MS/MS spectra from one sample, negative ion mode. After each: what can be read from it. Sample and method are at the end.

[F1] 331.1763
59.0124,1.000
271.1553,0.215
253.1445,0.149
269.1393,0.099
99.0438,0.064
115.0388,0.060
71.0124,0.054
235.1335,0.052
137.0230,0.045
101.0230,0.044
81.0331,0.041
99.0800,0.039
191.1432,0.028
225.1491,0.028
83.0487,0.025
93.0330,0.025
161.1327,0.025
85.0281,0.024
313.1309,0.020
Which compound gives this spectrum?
No confident match or formula. Energy setting: 27.5.

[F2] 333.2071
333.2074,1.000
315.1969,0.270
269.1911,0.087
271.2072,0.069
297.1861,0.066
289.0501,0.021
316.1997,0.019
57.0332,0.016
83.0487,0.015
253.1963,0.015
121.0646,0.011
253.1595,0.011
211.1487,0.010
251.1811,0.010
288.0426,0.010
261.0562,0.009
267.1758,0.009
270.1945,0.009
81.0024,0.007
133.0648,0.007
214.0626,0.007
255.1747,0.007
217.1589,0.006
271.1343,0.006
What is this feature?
Ion formula C20H29O4-; adduct and structure open. Confidence 1.00. Energy setting: 27.5.
Peaks: 253.1595: C18H21O- (loss of C2H8O3); 253.1963: C19H25- (loss of CH4O4); 269.1911: C19H25O- (loss of CH2O2 + H2O); 271.2072: C19H27O- (loss of CH2O3); 297.1861: C20H25O2- (loss of 2 H2O); 315.1969: C20H27O3- (loss of H2O); 333.2074: C20H29O4- precursor

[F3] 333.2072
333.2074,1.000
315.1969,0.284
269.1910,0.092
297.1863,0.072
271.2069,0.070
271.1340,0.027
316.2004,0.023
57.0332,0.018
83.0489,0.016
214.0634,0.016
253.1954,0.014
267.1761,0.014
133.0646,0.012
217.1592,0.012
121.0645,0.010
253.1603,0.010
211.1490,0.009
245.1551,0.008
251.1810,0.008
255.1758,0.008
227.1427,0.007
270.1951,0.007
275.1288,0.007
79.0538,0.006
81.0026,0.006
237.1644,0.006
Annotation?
Ion formula C20H29O4-; adduct and structure open. Confidence 1.00. Energy setting: 27.5.
Peaks: 217.1592: C15H21O-; 267.1761: C19H23O- (loss of CH6O3); 269.1910: C19H25O- (loss of CH2O2 + H2O); 271.1340: C17H19O3- (loss of C3H10O); 271.2069: C19H27O- (loss of CH2O3); 297.1863: C20H25O2- (loss of 2 H2O); 315.1969: C20H27O3- (loss of H2O); 333.2074: C20H29O4- precursor

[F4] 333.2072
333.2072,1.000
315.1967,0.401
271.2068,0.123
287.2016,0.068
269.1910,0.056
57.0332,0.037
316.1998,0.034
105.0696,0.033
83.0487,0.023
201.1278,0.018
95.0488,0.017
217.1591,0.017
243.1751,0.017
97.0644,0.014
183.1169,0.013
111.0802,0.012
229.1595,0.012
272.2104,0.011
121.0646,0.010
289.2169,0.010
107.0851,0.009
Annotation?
Ion formula C20H29O4-; adduct and structure open. Confidence 1.00. Energy setting: 27.5.
Peaks: 201.1278: C14H17O-; 217.1591: C15H21O-; 243.1751: C17H23O- (loss of C3H6O3); 269.1910: C19H25O- (loss of CH2O2 + H2O); 271.2068: C19H27O- (loss of CH2O3); 287.2016: C19H27O2- (loss of CH2O2); 315.1967: C20H27O3- (loss of H2O); 333.2072: C20H29O4- precursor

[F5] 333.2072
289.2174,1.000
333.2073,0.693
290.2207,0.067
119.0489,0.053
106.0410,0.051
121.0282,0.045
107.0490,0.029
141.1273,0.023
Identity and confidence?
Ion formula C20H29O4-; adduct and structure open. Confidence 1.00. Energy setting: 27.5.
Peaks: 289.2174: C19H29O2- (loss of CO2); 333.2073: C20H29O4- precursor

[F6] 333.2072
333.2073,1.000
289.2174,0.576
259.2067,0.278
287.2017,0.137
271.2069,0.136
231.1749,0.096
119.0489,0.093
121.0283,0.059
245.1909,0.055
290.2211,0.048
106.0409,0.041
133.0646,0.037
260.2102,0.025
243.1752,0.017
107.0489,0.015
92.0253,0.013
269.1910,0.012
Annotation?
Ion formula C20H29O4-; adduct and structure open. Confidence 1.00. Energy setting: 27.5.
Peaks: 231.1749: C16H23O-; 245.1909: C17H25O- (loss of C3H4O3); 259.2067: C18H27O- (loss of C2H2O3); 271.2069: C19H27O- (loss of CH2O3); 287.2017: C19H27O2- (loss of CH2O2); 289.2174: C19H29O2- (loss of CO2); 333.2073: C20H29O4- precursor

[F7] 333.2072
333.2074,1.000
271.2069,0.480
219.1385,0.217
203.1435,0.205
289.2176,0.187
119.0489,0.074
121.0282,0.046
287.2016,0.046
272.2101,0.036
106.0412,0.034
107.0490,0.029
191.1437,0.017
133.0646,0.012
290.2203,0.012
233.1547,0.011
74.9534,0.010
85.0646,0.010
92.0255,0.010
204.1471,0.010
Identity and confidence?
Ion formula C20H29O4-; adduct and structure open. Confidence 1.00. Energy setting: 27.5.
Peaks: 203.1435: C14H19O-; 219.1385: C14H19O2-; 271.2069: C19H27O- (loss of CH2O3); 287.2016: C19H27O2- (loss of CH2O2); 289.2176: C19H29O2- (loss of CO2); 333.2074: C20H29O4- precursor

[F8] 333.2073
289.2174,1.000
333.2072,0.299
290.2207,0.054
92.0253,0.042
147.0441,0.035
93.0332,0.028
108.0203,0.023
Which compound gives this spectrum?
Ion formula C20H29O4-; adduct and structure open. Confidence 1.00. Energy setting: 27.5.
Peaks: 289.2174: C19H29O2- (loss of CO2); 333.2072: C20H29O4- precursor

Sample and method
Species named by the depositors: Ginkgo biloba
MS platform: Q Exactive
Data set: Reference metabolome of Ginkgo biloba, several tissues, redundant spectra removed
